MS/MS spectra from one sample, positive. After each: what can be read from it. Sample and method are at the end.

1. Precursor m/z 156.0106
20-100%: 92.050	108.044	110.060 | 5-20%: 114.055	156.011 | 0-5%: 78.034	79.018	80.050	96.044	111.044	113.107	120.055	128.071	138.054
[M+H-H2O]+ of C6H7NO3S: Sulfanilic acid, Nc1ccc(S(=O)(=O)O)cc1, or an isomer much like it. Class: Benzene and substituted derivatives. It comes off at 5.0 min.
Structure candidates for C6H7NO3S [M+H-H2O]+, most likely first: Sulfanilic acid, Nc1ccc(S(=O)(=O)O)cc1 48% | none of these 52%
Annotated peaks: 92.050 = C6H6N+ | 96.044 = C5H6NO+ | 108.044 = C6H6NO+ | 156.011 = C6H6NO2S+ (precursor)

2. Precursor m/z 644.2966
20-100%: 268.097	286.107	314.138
Composition C36H42N3O8+; not identified further. Another ion of the same compound would help confirm this. It comes off at 9.6 min.
Annotated peaks: 268.097 = C16H14NO3+ | 286.107 = C16H16NO4+ | 314.138 = C18H20NO4+

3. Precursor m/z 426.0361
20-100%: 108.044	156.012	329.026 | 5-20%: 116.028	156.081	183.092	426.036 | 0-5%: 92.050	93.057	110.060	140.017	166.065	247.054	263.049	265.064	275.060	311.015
Ion C15H16N5O4S3+, likely [M+H]+ of C15H15N5O4S3; structure open. Class: Benzene and substituted derivatives. It comes off at 6.4 min.
Structure candidates for C15H15N5O4S3 [M+H]+, most likely first: Cc1nnc(NS(=O)(=O)c2ccc(NS(=O)(=O)c3ccc(N)cc3)cc2)s1 (in silico) 22% | none of these 78%
Annotated peaks: 92.050 = C6H6N+ | 108.044 = C6H6NO+ | 116.028 = C3H6N3S+ | 156.012 = C6H6NO2S+ | 156.081 = C11H10N+ | 247.054 = C12H11N2O2S+ | 426.036 = C15H16N5O4S3+ (precursor)

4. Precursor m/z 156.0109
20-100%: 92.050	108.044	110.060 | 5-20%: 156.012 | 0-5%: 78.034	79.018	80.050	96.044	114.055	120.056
[M+H-H2O]+ of C6H7NO3S: Sulfanilic acid, Nc1ccc(S(=O)(=O)O)cc1, or an isomer much like it. Class: Benzene and substituted derivatives. It comes off at 4.3 min.
Structure candidates for C6H7NO3S [M+H-H2O]+, most likely first: Sulfanilic acid, Nc1ccc(S(=O)(=O)O)cc1 48% | none of these 52%
Annotated peaks: 80.050 = C5H6N+ | 92.050 = C6H6N+ | 108.044 = C6H6NO+ | 156.012 = C6H6NO2S+ (precursor)

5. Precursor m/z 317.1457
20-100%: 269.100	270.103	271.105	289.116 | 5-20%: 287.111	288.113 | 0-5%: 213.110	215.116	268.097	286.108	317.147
No confident match or formula. It comes off at 9.6 min.

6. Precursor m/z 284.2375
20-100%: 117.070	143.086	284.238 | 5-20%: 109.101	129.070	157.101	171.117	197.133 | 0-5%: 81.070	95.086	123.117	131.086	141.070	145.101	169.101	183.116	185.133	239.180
Composition C20H30N+; not identified further. It comes off at 8.6 min.
Annotated peaks: 81.070 = C6H9+ | 95.086 = C7H11+ | 109.101 = C8H13+ | 117.070 = C9H9+ | 123.117 = C9H15+ | 129.070 = C10H9+ | 131.086 = C10H11+ | 141.070 = C11H9+ | 143.086 = C11H11+ | 145.101 = C11H13+ | 157.101 = C12H13+ | 169.101 = C13H13+ | 171.117 = C13H15+ | 183.116 = C14H15+ | 185.133 = C14H17+ | 197.133 = C15H17+ | 284.238 = C20H30N+ (precursor)

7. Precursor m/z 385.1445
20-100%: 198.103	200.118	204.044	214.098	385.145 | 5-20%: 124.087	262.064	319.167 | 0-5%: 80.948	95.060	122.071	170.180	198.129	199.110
Ion C18H21N6O2S+, likely [M+H]+ of C18H20N6O2S; structure open. Class: Benzene and substituted derivatives. It comes off at 7.1 min.
Structure candidates for C18H20N6O2S [M+H]+, most likely first: Cc1cc(C)nc(Nc2ccc(S(=O)(=O)Nc3nc(C)cc(C)n3)cc2)n1 (in silico) 23% | none of these 77%
Annotated peaks: 122.071 = C6H8N3+ | 124.087 = C6H10N3+ | 200.118 = C12H14N3+ | 214.098 = C12H12N3O+ | 262.064 = C12H12N3O2S+ | 319.167 = C18H19N6+ | 385.145 = C18H21N6O2S+ (precursor)

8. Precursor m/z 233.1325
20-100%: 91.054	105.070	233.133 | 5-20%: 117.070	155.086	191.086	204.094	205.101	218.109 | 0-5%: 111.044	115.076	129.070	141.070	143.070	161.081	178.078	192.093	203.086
Composition C18H17+; not identified further. It comes off at 7.3 min.
Annotated peaks: 91.054 = C7H7+ | 105.070 = C8H9+ | 117.070 = C9H9+ | 129.070 = C10H9+ | 141.070 = C11H9+ | 155.086 = C12H11+ | 191.086 = C15H11+ | 203.086 = C16H11+ | 204.094 = C16H12+• | 205.101 = C16H13+ | 218.109 = C17H14+• | 233.133 = C18H17+ (precursor)

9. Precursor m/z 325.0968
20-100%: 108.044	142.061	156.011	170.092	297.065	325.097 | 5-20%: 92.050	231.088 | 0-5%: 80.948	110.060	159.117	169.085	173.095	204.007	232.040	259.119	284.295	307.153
Ion C13H17N4O4S+, likely [M+H]+ of C13H16N4O4S; structure open. Class: Benzene and substituted derivatives. It comes off at 7.2 min.
Structure candidates for C13H16N4O4S [M+H]+, most likely first: CCOc1nc(NS(=O)(=O)c2ccc(N)cc2)cc(OC)n1 (in silico) 9% | CCOc1cc(NS(=O)(=O)c2ccc(N)cc2)nc(OC)n1 (in silico) 5% | CCOc1cc(OC)nc(NS(=O)(=O)c2ccc(N)cc2)n1 (in silico) 3% | none of these 83%
Annotated peaks: 92.050 = C6H6N+ | 108.044 = C6H6NO+ | 142.061 = C5H8N3O2+ | 156.011 = C6H6NO2S+ | 170.092 = C7H12N3O2+ | 231.088 = C11H11N4O2+ | 297.065 = C11H13N4O4S+ | 325.097 = C13H17N4O4S+ (precursor)

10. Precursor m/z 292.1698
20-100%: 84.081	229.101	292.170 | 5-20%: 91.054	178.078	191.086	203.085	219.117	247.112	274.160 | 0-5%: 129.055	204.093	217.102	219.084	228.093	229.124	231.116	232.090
Ion C20H22NO+, likely [M+H]+ of C20H21NO; structure open. Class: Dibenzocycloheptenes. It comes off at 6.0 min.
Structure candidates for C20H21NO [M+H]+, most likely first: CN(C)CCC=C1c2ccccc2C2OC2c2ccccc21 24% | CN(C)CCC=C1c2ccccc2CC(=O)c2ccccc21 (in silico) 14% | none of these 62%
Annotated peaks: 84.081 = C5H10N+ | 91.054 = C7H7+ | 178.078 = C14H10+• | 191.086 = C15H11+ | 203.085 = C16H11+ | 219.117 = C17H15+ | 229.101 = C18H13+ | 247.112 = C18H15O+ | 274.160 = C20H20N+ | 292.170 = C20H22NO+ (precursor)

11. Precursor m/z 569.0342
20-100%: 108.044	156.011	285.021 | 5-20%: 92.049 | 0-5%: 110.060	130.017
Composition C20H19Cl2N8O4S2+; not identified further. Class: Benzene and substituted derivatives. It comes off at 5.0 min.
Annotated peaks: 92.049 = C6H6N+ | 108.044 = C6H6NO+

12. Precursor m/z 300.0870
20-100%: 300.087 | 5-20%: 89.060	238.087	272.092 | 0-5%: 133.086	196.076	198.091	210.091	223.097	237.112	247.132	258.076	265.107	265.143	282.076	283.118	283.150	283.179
Best ion formula, uncertain: C16H14NO5+. It comes off at 6.2 min.
Annotated peaks: 196.076 = C13H10NO+ | 198.091 = C13H12NO+ | 210.091 = C14H12NO+ | 238.087 = C15H12NO2+ | 258.076 = C14H12NO4+ | 272.092 = C15H14NO4+ | 282.076 = C16H12NO4+ | 300.087 = C16H14NO5+ (precursor)

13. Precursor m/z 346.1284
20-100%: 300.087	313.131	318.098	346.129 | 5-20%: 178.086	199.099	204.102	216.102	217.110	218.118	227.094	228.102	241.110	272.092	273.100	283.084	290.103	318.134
Best ion formula, uncertain: C18H20NO6+. It comes off at 9.6 min.
Annotated peaks: 178.086 = C10H12NO2+ | 204.102 = C12H14NO2+ | 216.102 = C13H14NO2+ | 218.118 = C13H16NO2+ | 227.094 = C14H13NO2+• | 228.102 = C14H14NO2+ | 272.092 = C15H14NO4+ | 273.100 = C15H15NO4+• | 290.103 = C15H16NO5+ | 300.087 = C16H14NO5+ | 318.098 = C16H16NO6+ | 318.134 = C17H20NO5+ | 346.129 = C18H20NO6+ (precursor)

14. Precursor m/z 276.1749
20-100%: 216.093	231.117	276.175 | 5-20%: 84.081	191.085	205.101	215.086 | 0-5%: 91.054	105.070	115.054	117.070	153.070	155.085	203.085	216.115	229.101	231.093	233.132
cyclobenzaprine, C20H21N, [M+H]+, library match (level 2). SMILES CN(C)CCC=C1c2ccccc2C=Cc2ccccc21. Belongs to Benzenoids / Dibenzocycloheptenes. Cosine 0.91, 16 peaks. It comes off at 7.1 min.
Annotated peaks: 84.081 = C5H10N+ | 91.054 = C7H7+ benzyl/tropylium | 105.070 = C8H9+ | 115.054 = C9H7+ | 117.070 = C9H9+ | 153.070 = C12H9+ | 155.085 = C12H11+ | 191.085 = C15H11+ | 203.085 = C16H11+ (piece *C=C1c2ccccc2C=Cc2ccccc21) | 205.101 = C16H13+ (piece *C=C1c2ccccc2C=Cc2ccccc21) | 216.093 = C17H12+• | 231.117 = C18H15+ | 233.132 = C18H17+ | 276.175 = C20H22N+ (precursor)

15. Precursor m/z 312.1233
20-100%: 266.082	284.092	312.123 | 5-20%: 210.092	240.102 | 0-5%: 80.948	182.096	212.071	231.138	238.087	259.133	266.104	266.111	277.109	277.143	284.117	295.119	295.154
Composition C18H18NO4+; not identified further. It comes off at 7.6 min.
Annotated peaks: 210.092 = C14H12NO+ | 240.102 = C15H14NO2+ | 266.082 = C16H12NO3+ | 284.092 = C16H14NO4+ | 312.123 = C18H18NO4+ (precursor)

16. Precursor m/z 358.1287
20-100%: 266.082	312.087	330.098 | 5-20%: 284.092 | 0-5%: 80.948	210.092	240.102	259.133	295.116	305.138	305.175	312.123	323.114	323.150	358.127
Ion C19H20NO6+, likely [M+H]+ of C19H19NO6; structure open. It comes off at 7.4 min.
Structure candidates for C19H19NO6 [M+H]+, most likely first: CCOC(=O)c1cn2c(cc1=O)-c1cc3c(cc1CC2)OCC(O)CO3 10% | none of these 90%
Annotated peaks: 266.082 = C16H12NO3+ | 284.092 = C16H14NO4+ | 312.087 = C17H14NO5+ | 330.098 = C17H16NO6+ | 358.127 = C19H20NO6+ (precursor)

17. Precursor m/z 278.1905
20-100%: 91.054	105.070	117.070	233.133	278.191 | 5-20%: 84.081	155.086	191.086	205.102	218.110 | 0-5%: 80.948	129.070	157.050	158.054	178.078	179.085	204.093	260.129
Composition C20H24N+; not identified further. Class: Dibenzocycloheptenes. It comes off at 9.3 min.
Annotated peaks: 84.081 = C5H10N+ | 91.054 = C7H7+ | 105.070 = C8H9+ | 117.070 = C9H9+ | 129.070 = C10H9+ | 155.086 = C12H11+ | 179.085 = C14H11+ | 191.086 = C15H11+ | 205.102 = C16H13+ | 218.110 = C17H14+• | 233.133 = C18H17+ | 278.191 = C20H24N+ (precursor)

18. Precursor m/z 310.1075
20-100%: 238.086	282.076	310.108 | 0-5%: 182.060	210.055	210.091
Best ion formula, uncertain: C18H16NO4+. It comes off at 3.8 min.
Annotated peaks: 210.055 = C13H8NO2+ | 238.086 = C15H12NO2+ | 282.076 = C16H12NO4+ | 310.108 = C18H16NO4+ (precursor)

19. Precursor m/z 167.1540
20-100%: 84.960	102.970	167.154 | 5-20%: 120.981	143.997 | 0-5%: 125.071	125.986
Unknown. It comes off at 7.3 min.

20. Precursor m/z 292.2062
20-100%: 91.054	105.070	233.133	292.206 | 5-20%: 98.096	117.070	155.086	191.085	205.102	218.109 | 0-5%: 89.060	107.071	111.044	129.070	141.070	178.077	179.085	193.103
Ion C21H26N+, likely [M+H]+ of C21H25N; structure open. Class: Dibenzocycloheptenes. It comes off at 7.6 min.
Structure candidates, most likely first: CCN(C)CCC=C1c2ccccc2CCc2ccccc21 as [M+H]+ 44% | CC(C)NCCC=C1c2ccccc2CCc2ccccc21 as [M+H]+ 17% | C[N+](C)(C)CCC=C1c2ccccc2CCc2ccccc21 as [M]+ 6% | none of these 33%
Annotated peaks: 91.054 = C7H7+ | 98.096 = C6H12N+ | 105.070 = C8H9+ | 117.070 = C9H9+ | 129.070 = C10H9+ | 141.070 = C11H9+ | 155.086 = C12H11+ | 179.085 = C14H11+ | 191.085 = C15H11+ | 205.102 = C16H13+ | 218.109 = C17H14+• | 233.133 = C18H17+ | 292.206 = C21H26N+ (precursor)

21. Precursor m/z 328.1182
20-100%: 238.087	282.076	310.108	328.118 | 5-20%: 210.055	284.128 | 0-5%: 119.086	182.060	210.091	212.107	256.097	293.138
Ion C18H18NO5+, likely [M+H]+ of C18H17NO5; structure open. It comes off at 3.6 min.
Annotated peaks: 210.055 = C13H8NO2+ | 210.091 = C14H12NO+ | 238.087 = C15H12NO2+ | 282.076 = C16H12NO4+ | 284.128 = C17H18NO3+ | 310.108 = C18H16NO4+ | 328.118 = C18H18NO5+ (precursor)

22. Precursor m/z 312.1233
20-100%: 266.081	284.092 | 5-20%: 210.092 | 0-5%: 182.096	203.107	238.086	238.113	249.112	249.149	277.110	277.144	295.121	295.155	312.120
Ion C18H18NO4+, likely [M+H]+ of C18H17NO4; structure open. It comes off at 9.5 min.
Annotated peaks: 210.092 = C14H12NO+ | 266.081 = C16H12NO3+ | 284.092 = C16H14NO4+ | 312.120 = C18H18NO4+ (precursor)

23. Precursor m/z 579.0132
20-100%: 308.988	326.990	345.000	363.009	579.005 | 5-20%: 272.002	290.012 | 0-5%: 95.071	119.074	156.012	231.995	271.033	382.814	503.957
Unknown. It comes off at 4.3 min.

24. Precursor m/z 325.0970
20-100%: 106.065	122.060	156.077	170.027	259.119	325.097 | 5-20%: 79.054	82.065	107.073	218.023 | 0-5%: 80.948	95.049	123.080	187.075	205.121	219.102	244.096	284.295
Ion C13H17N4O4S+, likely [M+H]+ of C13H16N4O4S; structure open. Class: Benzene and substituted derivatives. It comes off at 7.5 min.
Structure candidates for C13H16N4O4S [M+H]+, most likely first: CNc1ccc(S(=O)(=O)Nc2cc(OC)nc(OC)n2)cc1 (in silico) 15% | none of these 85%
Annotated peaks: 79.054 = C6H7+ | 82.065 = C5H8N+ | 95.049 = C6H7O+ | 106.065 = C7H8N+ | 122.060 = C7H8NO+ | 123.080 = C8H11O+ | 156.077 = C6H10N3O2+ | 170.027 = C7H8NO2S+ | 218.023 = C6H8N3O4S+ | 259.119 = C13H15N4O2+ | 325.097 = C13H17N4O4S+ (precursor)

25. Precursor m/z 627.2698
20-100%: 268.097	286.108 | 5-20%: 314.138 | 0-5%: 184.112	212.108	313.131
Composition C36H39N2O8+; not identified further. Class: Coumarins and derivatives. It comes off at 9.6 min.
Structure candidates for C18H19NO4 [2M+H]+, most likely first: Coumarin 314, CCOC(=O)c1cc2cc3c4c(c2oc1=O)CCCN4CCC3 30% | none of these 70%
Annotated peaks: 268.097 = C16H14NO3+ | 286.108 = C16H16NO4+ | 314.138 = C18H20NO4+

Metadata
Acquired on: Q Exactive
Study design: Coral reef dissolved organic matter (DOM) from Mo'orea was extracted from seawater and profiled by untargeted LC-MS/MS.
Run type: pooled QC
Method: Q Exactive LC-MS/MS, PPL extract
Data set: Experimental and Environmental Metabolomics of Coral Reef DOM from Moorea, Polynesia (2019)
